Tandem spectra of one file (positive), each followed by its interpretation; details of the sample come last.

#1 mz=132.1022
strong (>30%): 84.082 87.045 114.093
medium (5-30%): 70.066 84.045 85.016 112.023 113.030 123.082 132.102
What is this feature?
C6H14NO2+; most likely C6H13NO2 as [M+H]+. No structure assigned. (p = 0.96). It comes off at 15 s.
Candidates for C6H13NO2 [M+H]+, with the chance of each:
  4-(dimethylamino)butanoic acid, CN(C)CCCC(=O)O: 0.38
  other: 0.62
Peak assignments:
  m/z 132.102 C6H14NO2+ precursor
  m/z 114.093 C6H12NO+ (loss of H2O)
  m/z 87.045 C4H7O2+ (loss of C2H7N)
  m/z 84.082 C5H10N+ (loss of CH4O2)
  m/z 84.045 C4H6NO+ (loss of C2H8O)
  m/z 70.066 C4H8N+ (loss of C2H6O2)

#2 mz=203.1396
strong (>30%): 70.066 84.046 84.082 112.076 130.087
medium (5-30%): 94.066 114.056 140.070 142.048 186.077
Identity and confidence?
Ion formula C9H19N2O3+; adduct and structure open. (p = 0.92). It comes off at 19 s.
Peak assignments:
  m/z 140.070 C7H10NO2+ (loss of C2H9NO)
  m/z 130.087 C6H12NO2+ (loss of C3H7NO)
  m/z 114.056 C5H8NO2+ (loss of C4H11NO)
  m/z 112.076 C6H10NO+ (loss of C3H9NO2)
  m/z 94.066 C6H8N+
  m/z 84.082 C5H10N+
  m/z 84.046 C4H6NO+
  m/z 70.066 C4H8N+

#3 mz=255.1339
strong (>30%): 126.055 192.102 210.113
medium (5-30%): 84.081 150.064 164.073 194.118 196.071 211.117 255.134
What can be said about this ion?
C12H19N2O4+; most likely C12H18N2O4 as [M+H]+. No structure assigned. (p = 0.92). It comes off at 20 s.
Candidates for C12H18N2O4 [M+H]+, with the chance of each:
  Pyridosine, Cc1cc(=O)c(O)cn1CCCCC(N)C(=O)O: 0.30
  Cc1c(O)c(=O)ccn1CCCCC(N)C(=O)O: 0.12
  Furosine, NC(CCCCNCC(=O)c1ccco1)C(=O)O: 0.03
  other: 0.55
Peak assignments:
  m/z 255.134 C12H19N2O4+ precursor
  m/z 210.113 C11H16NO3+ (loss of CH3NO)
  m/z 194.118 C11H16NO2+ (loss of CH3NO2)
  m/z 192.102 C11H14NO2+ (loss of CH5NO2)
  m/z 126.055 C6H8NO2+
  m/z 84.081 C5H10N+

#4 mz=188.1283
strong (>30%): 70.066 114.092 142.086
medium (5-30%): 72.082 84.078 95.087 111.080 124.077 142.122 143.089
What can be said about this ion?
C9H18NO3+; most likely C9H17NO3 as [M+H]+. No structure assigned. (p = 0.97). It comes off at 29 s.
Peak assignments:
  m/z 142.122 C8H16NO+ (loss of CH2O2)
  m/z 142.086 C7H12NO2+ (loss of C2H6O)
  m/z 124.077 C7H10NO+ (loss of C2H8O2)
  m/z 114.092 C6H12NO+ (loss of C3H6O2)
  m/z 111.080 C7H11O+ (loss of C2H7NO2)
  m/z 95.087 C7H11+ (loss of C2H7NO3)
  m/z 72.082 C4H10N+
  m/z 70.066 C4H8N+

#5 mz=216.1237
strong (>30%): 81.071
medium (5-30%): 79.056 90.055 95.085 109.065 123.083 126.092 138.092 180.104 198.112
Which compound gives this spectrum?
C10H18NO4+; most likely C10H17NO4 as [M+H]+. No structure assigned. (p = 0.95). It comes off at 41 s.
Peak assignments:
  m/z 198.112 C10H16NO3+ (loss of H2O)
  m/z 180.104 C10H14NO2+ (loss of 2 H2O)
  m/z 138.092 C8H12NO+ (loss of C2H6O3)
  m/z 126.092 C7H12NO+ (loss of C3H6O3)
  m/z 123.083 C8H11O+ (loss of C2H7NO3)
  m/z 109.065 C7H9O+
  m/z 95.085 C7H11+
  m/z 90.055 C3H8NO2+
  m/z 81.071 C6H9+
  m/z 79.056 C6H7+

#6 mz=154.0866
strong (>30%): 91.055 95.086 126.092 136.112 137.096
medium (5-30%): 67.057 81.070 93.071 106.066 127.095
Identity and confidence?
Ion formula C8H12NO2+; adduct and structure open. (p = 0.98). It comes off at 55 s.
Peak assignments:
  m/z 126.092 C7H12NO+ (loss of CO)
  m/z 106.066 C7H8N+ (loss of CH4O2)
  m/z 95.086 C7H11+ (loss of CHNO2)
  m/z 93.071 C7H9+ (loss of CH3NO2)
  m/z 91.055 C7H7+ (loss of CH5NO2)
  m/z 81.070 C6H9+ (loss of C2H3NO2)

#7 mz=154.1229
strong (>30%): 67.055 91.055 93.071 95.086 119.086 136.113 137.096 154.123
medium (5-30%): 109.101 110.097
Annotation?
Ion formula C9H16NO+; adduct and structure open. (p = 1.00). It comes off at 57 s.
Peak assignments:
  m/z 154.123 C9H16NO+ precursor
  m/z 137.096 C9H13O+ (loss of NH3)
  m/z 136.113 C9H14N+ (loss of H2O)
  m/z 119.086 C9H11+ (loss of H2O + NH3)
  m/z 110.097 C7H12N+ (loss of C2H4O)
  m/z 109.101 C8H13+ (loss of CH3NO)
  m/z 95.086 C7H11+ (loss of C2H5NO)
  m/z 93.071 C7H9+ (loss of C2H7NO)
  m/z 91.055 C7H7+ (loss of C2H9NO)
  m/z 67.055 C5H7+ (loss of C4H9NO)

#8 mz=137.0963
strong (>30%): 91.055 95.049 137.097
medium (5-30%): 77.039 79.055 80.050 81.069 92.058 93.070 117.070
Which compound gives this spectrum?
Best ion formula, uncertain: C9H13O+. Possibly formed in the source. (p = 0.90). It comes off at 58 s.
Peak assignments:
  m/z 137.097 C9H13O+ precursor
  m/z 95.049 C6H7O+ (loss of C3H6)
  m/z 93.070 C7H9+ (loss of C2H4O)
  m/z 91.055 C7H7+ (loss of C2H6O)
  m/z 81.069 C6H9+ (loss of C3H4O)
  m/z 79.055 C6H7+ (loss of C3H6O)
  m/z 77.039 C6H5+ (loss of C3H8O)

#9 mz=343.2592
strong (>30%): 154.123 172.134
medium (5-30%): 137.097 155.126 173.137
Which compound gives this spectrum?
Ion formula C18H35N2O4+; adduct and structure open. (p = 1.00). It comes off at 59 s.
Peak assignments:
  m/z 172.134 C9H18NO2+
  m/z 154.123 C9H16NO+
  m/z 137.097 C9H13O+

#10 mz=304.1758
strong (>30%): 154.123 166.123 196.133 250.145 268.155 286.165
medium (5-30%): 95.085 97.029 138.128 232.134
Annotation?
C14H26NO6+; most likely C14H25NO6 as [M+H]+. No structure assigned. (p = 0.96). It comes off at 77 s.
Candidates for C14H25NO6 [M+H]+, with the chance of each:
  O=C(O)CC1(CNCC2(O)OCC(O)C2O)CCCCC1 (in silico): 0.14
  CC(C)CC1CC(=O)N(CC2(O)OCC(O)C(O)C2O)C1: 0.03
  other: 0.83
Peak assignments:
  m/z 286.165 C14H24NO5+ (loss of H2O)
  m/z 268.155 C14H22NO4+ (loss of 2 H2O)
  m/z 250.145 C14H20NO3+ (loss of 3 H2O)
  m/z 232.134 C14H18NO2+ (loss of H8O4)
  m/z 196.133 C11H18NO2+
  m/z 166.123 C10H16NO+
  m/z 154.123 C9H16NO+
  m/z 138.128 C9H16N+
  m/z 97.029 C5H5O2+
  m/z 95.085 C7H11+

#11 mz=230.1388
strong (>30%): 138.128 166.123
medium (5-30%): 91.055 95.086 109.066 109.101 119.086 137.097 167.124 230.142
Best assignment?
C11H20NO4+; most likely C11H19NO4 as [M+H]+. No structure assigned. Likely class: Carboxylic acids and derivatives. (p = 0.97). It comes off at 89 s.
Candidates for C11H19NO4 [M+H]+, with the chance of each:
  O=C(O)CNCC1(CC(=O)O)CCCCC1 (in silico): 0.17
  other: 0.83
Peak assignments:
  m/z 230.142 C11H20NO4+ precursor
  m/z 166.123 C10H16NO+ (loss of CH2O2 + H2O)
  m/z 138.128 C9H16N+ (loss of C2H4O4)
  m/z 137.097 C9H13O+ (loss of C2H7NO3)
  m/z 119.086 C9H11+
  m/z 109.101 C8H13+
  m/z 109.066 C7H9O+
  m/z 95.086 C7H11+
  m/z 91.055 C7H7+

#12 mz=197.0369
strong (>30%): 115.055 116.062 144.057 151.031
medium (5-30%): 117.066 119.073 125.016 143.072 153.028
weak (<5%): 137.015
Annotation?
C10H10ClO2+; most likely C10H9ClO2 as [M+H]+. No structure assigned. (p = 0.98). It comes off at 95 s.
Peak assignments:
  m/z 151.031 C9H8Cl+ (loss of CH2O2)
  m/z 137.015 C8H6Cl+ (loss of C2H4O2)
  m/z 125.016 C7H6Cl+ (loss of C3H4O2)
  m/z 115.055 C9H7+ (loss of CH3ClO2)

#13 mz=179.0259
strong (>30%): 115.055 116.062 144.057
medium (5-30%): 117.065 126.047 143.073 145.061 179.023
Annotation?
C10H8ClO+; most likely C10H7ClO as [M+H]+. No structure assigned. Likely class: Naphthalenes. (p = 0.90). It comes off at 98 s.
Candidates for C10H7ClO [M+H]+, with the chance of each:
  4-chloronaphthalen-1-ol, Oc1ccc(Cl)c2ccccc12: 0.07
  2-Chloro-6-naphthol, Oc1ccc2cc(Cl)ccc2c1: 0.04
  other: 0.89
Peak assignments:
  m/z 115.055 C9H7+ (loss of CHClO)

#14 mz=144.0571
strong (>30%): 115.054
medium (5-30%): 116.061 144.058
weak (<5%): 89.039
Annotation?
Unassigned. It comes off at 98 s.

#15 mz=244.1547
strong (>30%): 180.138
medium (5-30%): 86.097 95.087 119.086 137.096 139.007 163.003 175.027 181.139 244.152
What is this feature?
Ion formula C12H22NO4+; adduct and structure open. (p = 0.99). It comes off at 107 s.
Peak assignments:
  m/z 180.138 C11H18NO+ (loss of CH2O2 + H2O)
  m/z 137.096 C9H13O+
  m/z 119.086 C9H11+
  m/z 95.087 C7H11+
  m/z 86.097 C5H12N+

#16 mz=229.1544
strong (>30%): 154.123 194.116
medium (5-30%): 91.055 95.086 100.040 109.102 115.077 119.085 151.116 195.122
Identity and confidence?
C11H21N2O3+; most likely C11H20N2O3 as [M+H]+. No structure assigned. Likely class: Carboxylic acids and derivatives. (p = 0.92). It comes off at 129 s.
Candidates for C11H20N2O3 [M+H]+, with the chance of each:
  2-[1-[[(2-aminoacetyl)amino]methyl]cyclohexyl]acetic acid, NCC(=O)NCC1(CC(=O)O)CCCCC1: 0.27
  other: 0.73
Peak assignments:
  m/z 194.116 C11H16NO2+ (loss of H2O + NH3)
  m/z 154.123 C9H16NO+ (loss of C2H5NO2)
  m/z 119.085 C9H11+
  m/z 115.077 C6H11O2+
  m/z 109.102 C8H13+
  m/z 100.040 C4H6NO2+
  m/z 95.086 C7H11+
  m/z 91.055 C7H7+

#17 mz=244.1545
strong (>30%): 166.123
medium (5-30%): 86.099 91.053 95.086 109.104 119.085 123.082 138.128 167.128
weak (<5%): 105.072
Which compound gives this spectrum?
Ion formula C12H22NO4+; adduct and structure open. (p = 1.00). It comes off at 143 s.
Peak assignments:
  m/z 166.123 C10H16NO+ (loss of C2H6O3)
  m/z 138.128 C9H16N+
  m/z 123.082 C8H11O+
  m/z 119.085 C9H11+
  m/z 109.104 C8H13+
  m/z 105.072 C8H9+
  m/z 95.086 C7H11+
  m/z 91.053 C7H7+

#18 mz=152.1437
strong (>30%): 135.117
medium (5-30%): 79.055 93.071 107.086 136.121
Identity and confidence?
Ion formula C10H18N+; adduct and structure open. (p = 1.00). It comes off at 143 s.
Peak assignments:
  m/z 135.117 C10H15+ (loss of NH3)
  m/z 107.086 C8H11+ (loss of C2H7N)
  m/z 93.071 C7H9+ (loss of C3H9N)
  m/z 79.055 C6H7+ (loss of C4H11N)

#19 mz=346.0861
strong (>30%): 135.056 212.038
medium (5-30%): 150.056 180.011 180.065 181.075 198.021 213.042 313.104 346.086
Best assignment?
C16H16N3O4S+; most likely C16H15N3O4S as [M+H]+. No structure assigned. (p = 0.98). It comes off at 156 s.
Candidates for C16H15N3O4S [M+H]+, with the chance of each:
  COc1c(C(=O)O)cnc(CSc2nc3ccc(O)cc3[nH]2)c1C (in silico): 0.19
  other: 0.81
Peak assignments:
  m/z 346.086 C16H16N3O4S+ precursor
  m/z 212.038 C9H10NO3S+
  m/z 180.065 C9H10NO3+
  m/z 180.011 C8H6NO2S+
  m/z 150.056 C8H8NO2+
  m/z 135.056 C7H7N2O+

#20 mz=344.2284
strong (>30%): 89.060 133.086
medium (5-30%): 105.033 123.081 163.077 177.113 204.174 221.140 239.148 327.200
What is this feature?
C14H30O8, seen as [M+NH4]+; assigned to heptaethylene glycol, OCCOCCOCCOCCOCCOCCOCCO. Likely class: Organooxygen compounds. (p = 0.92). It comes off at 185 s.
Candidates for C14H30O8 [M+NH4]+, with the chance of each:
  heptaethylene glycol, OCCOCCOCCOCCOCCOCCOCCO: 0.92
  other: 0.08
Peak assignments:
  m/z 327.200 C14H31O8+ (loss of NH3)
  m/z 239.148 C10H23O6+ (piece *OCCOCCOCCOCCOCCO)
  m/z 177.113 C8H17O4+ (piece *CCOCCOCCOCCO)
  m/z 163.077 C10H11O2+
  m/z 133.086 C6H13O3+ (piece *CCOCCOCCO)
  m/z 123.081 C8H11O+
  m/z 105.033 C7H5O+
  m/z 89.060 C4H9O2+ (piece *CCOCCO)

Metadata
Organism: Homo sapiens
Mass spectrometer: maXis
Material: feces (swab extract)
Extract: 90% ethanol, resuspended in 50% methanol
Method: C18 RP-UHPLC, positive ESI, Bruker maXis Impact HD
Project: feeding study
